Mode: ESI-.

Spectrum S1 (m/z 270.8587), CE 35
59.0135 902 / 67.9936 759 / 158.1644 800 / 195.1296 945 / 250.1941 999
Unassigned. Observed at 9.6 min.

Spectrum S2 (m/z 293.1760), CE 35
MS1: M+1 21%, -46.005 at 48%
77.9597 180 / 96.9691 486 / 121.0510 199 C4H9O4- / 218.9711 215 / 220.1465 377 C14H20O2-• / 221.1540 999 C14H21O2- loss of C3H4O2 / 236.1049 667 C13H16O4-• / 254.0679 210
Ion formula C17H25O4-; adduct and structure open. Observed at 9.8 min.

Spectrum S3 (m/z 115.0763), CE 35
59.0134 803 C2H3O2- loss of C4H8 / 63.9569 740 / 71.0499 999 C4H7O- loss of C2H4O / 104.9827 659
Ion formula C6H11O2-; adduct and structure open. Observed at 10.3 min.

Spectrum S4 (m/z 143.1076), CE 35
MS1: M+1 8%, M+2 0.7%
59.0135 999 C2H3O2- loss of C6H12 / 80.9163 69 / 143.1074 296 C8H15O2- precursor
Ion formula C8H15O2-; adduct and structure open. Observed at 10.5 min.

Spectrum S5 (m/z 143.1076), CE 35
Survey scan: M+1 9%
59.0135 999 C2H3O2- loss of C6H12 / 80.9164 41 / 143.1073 288 C8H15O2- precursor
Ion formula C8H15O2-; adduct and structure open. Observed at 10.9 min.

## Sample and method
Organism or sample type: Vibrio cholerae
Mass spectrometer: Thermo Fusion Orbitrap
Method: hilic neg
Material: bacterial cells
Strain: N16961 background
This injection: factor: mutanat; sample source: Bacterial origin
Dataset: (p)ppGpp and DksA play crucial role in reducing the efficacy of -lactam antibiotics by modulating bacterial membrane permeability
